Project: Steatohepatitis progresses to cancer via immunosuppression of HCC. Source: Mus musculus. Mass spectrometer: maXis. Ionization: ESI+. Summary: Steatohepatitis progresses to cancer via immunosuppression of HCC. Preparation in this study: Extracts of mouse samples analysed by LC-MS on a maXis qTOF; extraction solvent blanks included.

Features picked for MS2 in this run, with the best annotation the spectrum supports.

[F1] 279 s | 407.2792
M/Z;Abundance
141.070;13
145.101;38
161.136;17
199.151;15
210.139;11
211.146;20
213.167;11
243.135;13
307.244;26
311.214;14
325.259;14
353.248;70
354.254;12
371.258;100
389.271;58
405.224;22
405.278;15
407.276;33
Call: The ion is C24H39O5+. Likely class: Steroids and steroid derivatives. Confidence 1.00.
Chance of each structure for C24H38O5 [M+H]+: 3-alpha-7-beta-12-keto, CC(CCC(=O)O)C1CCC2C3C(O)CC4CC(O)CCC4(C)C3CC(=O)C12C (0.07); 3alpha,12beta-Dihydroxy-11-oxo-5beta-cholan-24-oic Acid, CC(CCC(=O)O)C1CCC2C3CCC4CC(O)CCC4(C)C3C(=O)C(O)C12C (0.04); not listed (0.89)
Annotated peaks: 407.276: C24H39O5+ precursor; 389.271: C24H37O4+ (loss of H2O); 371.258: C24H35O3+ (loss of 2 H2O); 354.254: C24H34O2+•; 353.248: C24H33O2+ (loss of 3 H2O); 307.244: C23H31+ (loss of CH8O5); 145.101: C11H13+; 141.070: C11H9+

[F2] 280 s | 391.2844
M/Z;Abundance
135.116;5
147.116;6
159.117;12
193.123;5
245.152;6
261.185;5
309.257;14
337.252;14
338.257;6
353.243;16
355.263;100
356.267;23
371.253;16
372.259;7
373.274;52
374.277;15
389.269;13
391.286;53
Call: The ion is C24H39O4+. Confidence 1.00.
Annotated peaks: 391.286: C24H39O4+ precursor; 373.274: C24H37O3+ (loss of H2O); 355.263: C24H35O2+ (loss of 2 H2O); 337.252: C24H33O+ (loss of 3 H2O); 309.257: C23H33+ (loss of CH6O4); 261.185: C17H25O2+ (loss of C7H14O2); 245.152: C16H21O2+ (loss of C8H18O2); 193.123: C12H17O2+ (loss of C12H22O2); 159.117: C12H15+; 147.116: C11H15+; 135.116: C10H15+

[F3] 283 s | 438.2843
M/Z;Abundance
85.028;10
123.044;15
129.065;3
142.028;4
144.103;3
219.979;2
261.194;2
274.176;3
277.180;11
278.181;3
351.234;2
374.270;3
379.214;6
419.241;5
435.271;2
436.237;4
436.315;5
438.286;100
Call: acylcarnitine; CAR 17:4;O2; C24H39NO6; [M+H]+.
Annotated peaks: 438.286: C24H40NO6+ precursor; 379.214: C21H31O6+ (loss of C3H9N); 374.270: C23H36NO3+ (loss of CH2O2 + H2O); 277.180: C17H25O3+ (loss of C7H15NO3); 144.103: C7H14NO2+; 123.044: C7H7O2+; 85.028: C4H5O2+

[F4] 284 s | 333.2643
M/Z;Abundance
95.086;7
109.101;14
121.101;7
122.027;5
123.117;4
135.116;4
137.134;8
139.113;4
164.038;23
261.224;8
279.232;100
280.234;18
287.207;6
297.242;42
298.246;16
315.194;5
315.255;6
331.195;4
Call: Ion C18H37O5+, likely [M+H]+ of C18H36O5; structure open. Confidence 0.95.
Annotated peaks: 315.255: C18H35O4+ (loss of H2O); 297.242: C18H33O3+ (loss of 2 H2O); 279.232: C18H31O2+ (loss of 3 H2O); 139.113: C9H15O+ (loss of C9H22O4); 137.134: C10H17+ (loss of C8H20O5); 123.117: C9H15+; 121.101: C9H13+; 109.101: C8H13+; 95.086: C7H11+

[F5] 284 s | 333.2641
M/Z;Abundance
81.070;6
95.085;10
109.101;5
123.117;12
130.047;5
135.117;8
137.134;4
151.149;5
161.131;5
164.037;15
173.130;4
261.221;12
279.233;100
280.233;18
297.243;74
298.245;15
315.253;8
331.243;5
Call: Ion C18H37O5+, likely [M+H]+ of C18H36O5; structure open. Likely class: Fatty Acyls. Confidence 0.97.
Annotated peaks: 315.253: C18H35O4+ (loss of H2O); 297.243: C18H33O3+ (loss of 2 H2O); 279.233: C18H31O2+ (loss of 3 H2O); 261.221: C18H29O+ (loss of H8O4); 151.149: C11H19+ (loss of C7H18O5); 137.134: C10H17+ (loss of C8H20O5); 135.117: C10H15+ (loss of C8H22O5); 123.117: C9H15+; 109.101: C8H13+; 95.085: C7H11+; 81.070: C6H9+

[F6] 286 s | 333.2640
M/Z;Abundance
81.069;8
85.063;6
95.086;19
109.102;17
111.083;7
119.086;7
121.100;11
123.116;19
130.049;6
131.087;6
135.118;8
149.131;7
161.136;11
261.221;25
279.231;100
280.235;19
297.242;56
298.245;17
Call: Ion C18H37O5+, likely [M+H]+ of C18H36O5; structure open. Likely class: Fatty Acyls. Confidence 0.95.
Annotated peaks: 297.242: C18H33O3+ (loss of 2 H2O); 279.231: C18H31O2+ (loss of 3 H2O); 261.221: C18H29O+ (loss of H8O4); 135.118: C10H15+ (loss of C8H22O5); 131.087: C10H11+; 123.116: C9H15+; 119.086: C9H11+; 109.102: C8H13+; 95.086: C7H11+; 81.069: C6H9+

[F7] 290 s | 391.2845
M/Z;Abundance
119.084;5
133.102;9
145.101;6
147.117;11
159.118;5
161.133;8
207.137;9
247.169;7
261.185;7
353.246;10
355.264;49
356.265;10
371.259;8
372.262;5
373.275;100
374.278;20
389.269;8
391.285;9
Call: The ion is C24H39O4+. Confidence 1.00.
Annotated peaks: 391.285: C24H39O4+ precursor; 373.275: C24H37O3+ (loss of H2O); 355.264: C24H35O2+ (loss of 2 H2O); 261.185: C17H25O2+ (loss of C7H14O2); 247.169: C16H23O2+ (loss of C8H16O2); 207.137: C13H19O2+ (loss of C11H20O2); 161.133: C12H17+; 159.118: C12H15+; 147.117: C11H15+; 145.101: C11H13+; 133.102: C10H13+

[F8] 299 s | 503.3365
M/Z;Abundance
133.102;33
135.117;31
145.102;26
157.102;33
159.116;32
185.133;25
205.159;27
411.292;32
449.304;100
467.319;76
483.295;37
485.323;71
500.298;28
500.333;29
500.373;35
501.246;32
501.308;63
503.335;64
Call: The ion is C30H47O6+. Confidence 0.98.
Annotated peaks: 503.335: C30H47O6+ precursor; 467.319: C30H43O4+ (loss of 2 H2O); 449.304: C30H41O3+ (loss of 3 H2O); 411.292: C27H39O3+ (loss of C3H8O3); 205.159: C14H21O+; 185.133: C14H17+; 159.116: C12H15+; 157.102: C12H13+; 145.102: C11H13+; 135.117: C10H15+; 133.102: C10H13+

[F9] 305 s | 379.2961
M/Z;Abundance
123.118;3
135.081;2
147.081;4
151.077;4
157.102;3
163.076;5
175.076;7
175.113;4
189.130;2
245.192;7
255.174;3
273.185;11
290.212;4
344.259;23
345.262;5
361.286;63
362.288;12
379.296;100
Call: Best ion formula, uncertain: C22H39N2O3+. Confidence 0.81.
Annotated peaks: 379.296: C22H39N2O3+ precursor; 361.286: C22H37N2O2+ (loss of H2O); 344.259: C22H34NO2+ (loss of H2O + NH3); 290.212: C18H28NO2+ (loss of C4H11NO); 245.192: C17H25O+ (loss of C5H14N2O2); 175.113: C12H15O+; 175.076: C11H11O2+; 163.076: C10H11O2+; 157.102: C12H13+; 147.081: C10H11O+; 123.118: C9H15+

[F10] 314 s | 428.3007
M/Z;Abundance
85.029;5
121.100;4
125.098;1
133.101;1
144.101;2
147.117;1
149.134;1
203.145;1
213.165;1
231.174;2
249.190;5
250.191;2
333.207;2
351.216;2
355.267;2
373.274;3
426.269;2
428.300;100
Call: acylcarnitine; CAR 16:2;O2; C23H41NO6; [M+H]+.
Annotated peaks: 428.300: C23H42NO6+ precursor; 351.216: C20H31O5+ (loss of C3H11NO); 333.207: C20H29O4+ (loss of C3H13NO2); 231.174: C16H23O+ (loss of C7H19NO5); 213.165: C16H21+; 203.145: C14H19O+; 149.134: C11H17+; 147.117: C11H15+; 144.101: C7H14NO2+; 133.101: C10H13+; 85.029: C4H5O2+

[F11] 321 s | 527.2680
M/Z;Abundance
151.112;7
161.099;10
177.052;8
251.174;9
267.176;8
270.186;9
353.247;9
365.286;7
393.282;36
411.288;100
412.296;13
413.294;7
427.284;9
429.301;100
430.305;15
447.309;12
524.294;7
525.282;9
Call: The ion is C27H43O8S+. Likely class: Steroids and steroid derivatives. Confidence 0.94.
Annotated peaks: 447.309: C27H43O5+ (loss of SO3); 429.301: C27H41O4+ (loss of H2O4S); 427.284: C27H39O4+ (loss of H4O4S); 393.282: C24H41O2S+ (loss of C3H2O6); 353.247: C24H33O2+ (loss of C3H10O6S); 161.099: C8H17OS+; 151.112: C10H15O+

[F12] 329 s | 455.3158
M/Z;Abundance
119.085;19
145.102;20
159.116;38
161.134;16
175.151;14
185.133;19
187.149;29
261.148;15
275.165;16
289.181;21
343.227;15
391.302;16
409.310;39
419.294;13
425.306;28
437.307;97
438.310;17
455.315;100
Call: The ion is C29H43O4+. Confidence 1.00.
Annotated peaks: 455.315: C29H43O4+ precursor; 437.307: C29H41O3+ (loss of H2O); 425.306: C28H41O3+ (loss of CH2O); 419.294: C29H39O2+ (loss of 2 H2O); 409.310: C28H41O2+ (loss of CH2O2); 391.302: C28H39O+ (loss of CH2O2 + H2O); 343.227: C22H31O3+ (loss of C7H12O); 289.181: C18H25O3+ (loss of C11H18O); 275.165: C17H23O3+ (loss of C12H20O); 261.148: C16H21O3+ (loss of C13H22O); 187.149: C14H19+; 185.133: C14H17+; 159.116: C12H15+; 145.102: C11H13+; 119.085: C9H11+

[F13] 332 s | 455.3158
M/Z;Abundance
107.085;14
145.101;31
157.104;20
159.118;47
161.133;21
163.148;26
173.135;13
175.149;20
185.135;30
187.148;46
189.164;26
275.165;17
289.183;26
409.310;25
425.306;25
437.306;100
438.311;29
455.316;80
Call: The ion is C29H43O4+. Confidence 1.00.
Annotated peaks: 455.316: C29H43O4+ precursor; 437.306: C29H41O3+ (loss of H2O); 425.306: C28H41O3+ (loss of CH2O); 409.310: C28H41O2+ (loss of CH2O2); 275.165: C17H23O3+ (loss of C12H20O); 189.164: C14H21+; 187.148: C14H19+; 175.149: C13H19+; 163.148: C12H19+; 161.133: C12H17+; 159.118: C12H15+; 145.101: C11H13+; 107.085: C8H11+

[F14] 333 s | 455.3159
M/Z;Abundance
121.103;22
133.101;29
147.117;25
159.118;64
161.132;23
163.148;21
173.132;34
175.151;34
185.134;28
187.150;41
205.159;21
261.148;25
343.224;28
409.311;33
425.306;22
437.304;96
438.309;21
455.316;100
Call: The ion is C29H43O4+. Confidence 0.99.
Annotated peaks: 455.316: C29H43O4+ precursor; 437.304: C29H41O3+ (loss of H2O); 425.306: C28H41O3+ (loss of CH2O); 409.311: C28H41O2+ (loss of CH2O2); 261.148: C16H21O3+ (loss of C13H22O); 205.159: C14H21O+; 187.150: C14H19+; 185.134: C14H17+; 173.132: C13H17+; 163.148: C12H19+; 161.132: C12H17+; 147.117: C11H15+; 133.101: C10H13+

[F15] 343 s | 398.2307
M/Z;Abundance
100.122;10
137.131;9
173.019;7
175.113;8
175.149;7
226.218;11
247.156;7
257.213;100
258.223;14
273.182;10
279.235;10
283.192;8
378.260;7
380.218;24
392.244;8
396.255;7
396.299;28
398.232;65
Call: Lipid: LPE 12:0 (C17H36NO7P, [M+H]+).
Annotated peaks: 398.232: C17H37NO7P+ precursor; 380.218: C17H35NO6P+ (loss of H2O); 283.192: C16H27O4+ (loss of CH10NO3P); 257.213: C15H29O3+ (loss of C2H8NO4P); 226.218: C14H28NO+ (loss of C3H9O6P); 175.149: C13H19+; 175.113: C12H15O+

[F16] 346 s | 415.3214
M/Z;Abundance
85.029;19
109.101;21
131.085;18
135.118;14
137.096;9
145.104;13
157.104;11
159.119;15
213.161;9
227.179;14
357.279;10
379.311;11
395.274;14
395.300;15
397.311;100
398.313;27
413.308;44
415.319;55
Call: The ion is C27H43O3+. Likely class: Steroids and steroid derivatives. Confidence 0.99.
Annotated peaks: 415.319: C27H43O3+ precursor; 397.311: C27H41O2+ (loss of H2O); 357.279: C24H37O2+ (loss of C3H6O); 227.179: C17H23+ (loss of C10H20O3); 137.096: C9H13O+; 135.118: C10H15+; 131.085: C10H11+; 109.101: C8H13+; 85.029: C4H5O2+

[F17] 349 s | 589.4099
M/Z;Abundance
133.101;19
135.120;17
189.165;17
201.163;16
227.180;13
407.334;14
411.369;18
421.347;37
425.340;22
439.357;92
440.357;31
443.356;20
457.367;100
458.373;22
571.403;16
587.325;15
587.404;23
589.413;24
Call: Ion C35H57O7+, likely [M+H]+ of C35H56O7; structure open. Confidence 0.92.
Annotated peaks: 589.413: C35H57O7+ precursor; 571.403: C35H55O6+ (loss of H2O); 457.367: C30H49O3+ (loss of C5H8O4); 439.357: C30H47O2+ (loss of C5H10O5); 425.340: C29H45O2+ (loss of C6H12O5); 421.347: C30H45O+ (loss of C5H12O6); 227.180: C17H23+; 201.163: C15H21+; 189.165: C14H21+; 133.101: C10H13+

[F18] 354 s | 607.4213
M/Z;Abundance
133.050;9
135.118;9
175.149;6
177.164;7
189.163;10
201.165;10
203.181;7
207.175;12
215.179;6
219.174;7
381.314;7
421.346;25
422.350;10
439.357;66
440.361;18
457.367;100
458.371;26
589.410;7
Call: Ion C35H59O8+, likely [M+H]+ of C35H58O8; structure open. Likely class: Prenol lipids. Confidence 0.93.
Annotated peaks: 589.410: C35H57O7+ (loss of H2O); 457.367: C30H49O3+ (loss of C5H10O5); 439.357: C30H47O2+ (loss of C5H12O6); 381.314: C27H41O+; 219.174: C15H23O+; 215.179: C16H23+; 207.175: C14H23O+; 203.181: C15H23+; 201.165: C15H21+; 189.163: C14H21+; 177.164: C13H21+; 175.149: C13H19+; 135.118: C10H15+; 133.050: C5H9O4+

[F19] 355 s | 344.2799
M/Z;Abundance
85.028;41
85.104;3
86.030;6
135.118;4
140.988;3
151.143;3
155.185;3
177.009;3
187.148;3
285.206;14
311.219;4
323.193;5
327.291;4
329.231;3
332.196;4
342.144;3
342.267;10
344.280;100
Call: The ion is C19H38NO4+. Likely class: Fatty Acyls. Confidence 0.99.
Annotated peaks: 344.280: C19H38NO4+ precursor; 285.206: C16H29O4+ (loss of C3H9N); 187.148: C14H19+ (loss of C5H19NO4); 135.118: C10H15+; 85.028: C4H5O2+

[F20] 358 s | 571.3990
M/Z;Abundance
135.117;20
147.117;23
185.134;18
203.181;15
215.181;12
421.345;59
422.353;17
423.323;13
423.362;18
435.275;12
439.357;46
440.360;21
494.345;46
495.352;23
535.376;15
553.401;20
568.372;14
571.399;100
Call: The ion is C35H55O6+. Confidence 0.91.
Chance of each structure for C35H54O6 [M+H]+: C=C(C)C1CCC2(C(=O)O)CCC3(C)C(CCC4C5(C)CCC(OC(=O)CC(C)C(=O)O)C(C)(C)C5CCC43C)C12 (0.14); C=C(C)C1CCC2(C(=O)O)CCC3(C)C(CCC4C5(C)CCC(OC(=O)C(C)CC(=O)O)C(C)(C)C5CCC43C)C12 (0.07); C=C(C)C1CCC2(C(=O)O)CCC3(C)C(CCC4C5(C)CCC(OC(=O)CCCC(=O)O)C(C)(C)C5CCC43C)C12 (0.06); not listed (0.73)
Annotated peaks: 571.399: C35H55O6+ precursor; 535.376: C35H51O4+ (loss of 2 H2O); 439.357: C30H47O2+ (loss of C5H8O4); 435.275: C25H39O6+ (loss of C10H16); 423.362: C30H47O+ (loss of C5H8O5); 423.323: C29H43O2+ (loss of C6H12O4); 422.353: C30H46O+•; 421.345: C30H45O+ (loss of C5H10O5); 203.181: C15H23+; 185.134: C14H17+; 147.117: C11H15+; 135.117: C10H15+

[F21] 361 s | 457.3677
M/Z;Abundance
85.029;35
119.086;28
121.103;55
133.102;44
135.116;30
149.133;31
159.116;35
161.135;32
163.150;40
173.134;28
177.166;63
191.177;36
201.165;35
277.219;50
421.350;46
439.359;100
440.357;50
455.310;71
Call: The ion is C30H49O3+. Confidence 1.00.
Annotated peaks: 439.359: C30H47O2+ (loss of H2O); 421.350: C30H45O+ (loss of 2 H2O); 201.165: C15H21+; 173.134: C13H17+; 159.116: C12H15+; 149.133: C11H17+; 135.116: C10H15+; 133.102: C10H13+; 119.086: C9H11+; 85.029: C4H5O2+

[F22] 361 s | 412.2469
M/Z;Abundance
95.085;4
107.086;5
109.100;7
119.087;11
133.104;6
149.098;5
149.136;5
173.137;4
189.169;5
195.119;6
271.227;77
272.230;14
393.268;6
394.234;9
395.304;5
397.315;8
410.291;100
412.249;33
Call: Level 3: LPE 13:0 | C18H38NO7P | [M+H]+.
Annotated peaks: 412.249: C18H39NO7P+ precursor; 394.234: C18H37NO6P+ (loss of H2O); 271.227: C16H31O3+ (loss of C2H8NO4P); 119.087: C9H11+; 109.100: C8H13+; 107.086: C8H11+; 95.085: C7H11+

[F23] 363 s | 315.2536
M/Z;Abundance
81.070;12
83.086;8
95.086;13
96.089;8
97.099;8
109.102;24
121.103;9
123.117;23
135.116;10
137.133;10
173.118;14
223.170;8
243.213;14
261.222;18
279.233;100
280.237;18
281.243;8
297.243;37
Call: The ion is C18H35O4+. Confidence 1.00.
Annotated peaks: 297.243: C18H33O3+ (loss of H2O); 279.233: C18H31O2+ (loss of 2 H2O); 261.222: C18H29O+ (loss of 3 H2O); 173.118: C9H17O3+ (loss of C9H18O); 137.133: C10H17+ (loss of C8H18O4); 135.116: C10H15+ (loss of C8H20O4); 123.117: C9H15+ (loss of C9H20O4); 109.102: C8H13+; 95.086: C7H11+; 83.086: C6H11+; 81.070: C6H9+

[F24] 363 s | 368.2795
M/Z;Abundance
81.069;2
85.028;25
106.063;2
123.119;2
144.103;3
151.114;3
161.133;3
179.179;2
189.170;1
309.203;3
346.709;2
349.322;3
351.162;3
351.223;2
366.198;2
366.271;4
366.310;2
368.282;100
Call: Fragments are those of a acylcarnitine. Mass fits CAR 14:2, C21H37NO4, as [M+H]+. Double-bond position and branching are not determined.
Annotated peaks: 368.282: C21H38NO4+ precursor; 179.179: C13H23+ (loss of C8H15NO4); 161.133: C12H17+; 144.103: C7H14NO2+; 85.028: C4H5O2+

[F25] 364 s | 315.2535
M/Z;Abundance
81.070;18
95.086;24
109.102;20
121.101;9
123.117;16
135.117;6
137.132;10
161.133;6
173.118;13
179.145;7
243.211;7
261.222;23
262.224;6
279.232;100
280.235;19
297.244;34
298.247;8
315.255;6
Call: The ion is C18H35O4+. Confidence 1.00.
Annotated peaks: 315.255: C18H35O4+ precursor; 297.244: C18H33O3+ (loss of H2O); 279.232: C18H31O2+ (loss of 2 H2O); 261.222: C18H29O+ (loss of 3 H2O); 243.211: C18H27+ (loss of H8O4); 173.118: C9H17O3+ (loss of C9H18O); 161.133: C12H17+ (loss of C6H18O4); 137.132: C10H17+ (loss of C8H18O4); 135.117: C10H15+ (loss of C8H20O4); 123.117: C9H15+ (loss of C9H20O4); 121.101: C9H13+ (loss of C9H22O4); 109.102: C8H13+; 95.086: C7H11+; 81.070: C6H9+

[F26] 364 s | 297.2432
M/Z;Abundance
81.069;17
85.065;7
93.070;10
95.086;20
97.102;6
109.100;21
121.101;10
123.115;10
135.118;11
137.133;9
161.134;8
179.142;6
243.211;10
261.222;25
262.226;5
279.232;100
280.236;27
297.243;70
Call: The ion is C18H33O3+. Confidence 1.00.
Annotated peaks: 297.243: C18H33O3+ precursor; 279.232: C18H31O2+ (loss of H2O); 261.222: C18H29O+ (loss of 2 H2O); 243.211: C18H27+ (loss of 3 H2O); 137.133: C10H17+ (loss of C8H16O3); 135.118: C10H15+ (loss of C8H18O3); 121.101: C9H13+ (loss of C9H20O3); 109.100: C8H13+ (loss of C10H20O3); 97.102: C7H13+; 95.086: C7H11+; 93.070: C7H9+; 85.065: C5H9O+; 81.069: C6H9+

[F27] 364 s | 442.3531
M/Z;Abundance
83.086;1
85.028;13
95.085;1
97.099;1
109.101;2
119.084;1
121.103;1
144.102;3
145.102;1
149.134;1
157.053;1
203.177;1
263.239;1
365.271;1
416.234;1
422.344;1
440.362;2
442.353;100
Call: Lipid: CAR 18:1;O (C25H47NO5, [M+H]+). The places of the oxygens and of any double bond are not determined.
Annotated peaks: 442.353: C25H48NO5+ precursor; 365.271: C22H37O4+ (loss of C3H11NO); 263.239: C18H31O+ (loss of C7H17NO4); 145.102: C11H13+; 144.102: C7H14NO2+; 109.101: C8H13+; 95.085: C7H11+; 85.028: C4H5O2+; 83.086: C6H11+

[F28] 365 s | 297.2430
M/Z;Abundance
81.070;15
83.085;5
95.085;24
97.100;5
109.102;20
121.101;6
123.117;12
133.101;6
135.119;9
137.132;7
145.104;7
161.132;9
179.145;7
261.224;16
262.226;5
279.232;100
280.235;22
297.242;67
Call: The ion is C18H33O3+. Confidence 1.00.
Annotated peaks: 297.242: C18H33O3+ precursor; 279.232: C18H31O2+ (loss of H2O); 161.132: C12H17+ (loss of C6H16O3); 137.132: C10H17+ (loss of C8H16O3); 133.101: C10H13+ (loss of C8H20O3); 123.117: C9H15+ (loss of C9H18O3); 121.101: C9H13+ (loss of C9H20O3); 109.102: C8H13+ (loss of C10H20O3); 97.100: C7H13+; 95.085: C7H11+; 83.085: C6H11+; 81.070: C6H9+

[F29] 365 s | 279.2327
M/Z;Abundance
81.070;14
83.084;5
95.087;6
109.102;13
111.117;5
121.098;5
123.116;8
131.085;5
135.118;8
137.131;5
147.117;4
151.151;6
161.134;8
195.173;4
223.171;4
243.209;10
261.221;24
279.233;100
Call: The ion is C18H31O2+. Confidence 1.00.
Annotated peaks: 279.233: C18H31O2+ precursor; 261.221: C18H29O+ (loss of H2O); 223.171: C14H23O2+ (loss of C4H8); 195.173: C13H23O+ (loss of C5H8O); 161.134: C12H17+ (loss of C6H14O2); 147.117: C11H15+ (loss of C7H16O2); 135.118: C10H15+ (loss of C8H16O2); 131.085: C10H11+ (loss of C8H20O2); 123.116: C9H15+ (loss of C9H16O2); 111.117: C8H15+ (loss of C10H16O2); 109.102: C8H13+ (loss of C10H18O2); 83.084: C6H11+ (loss of C12H20O2); 81.070: C6H9+ (loss of C12H22O2)
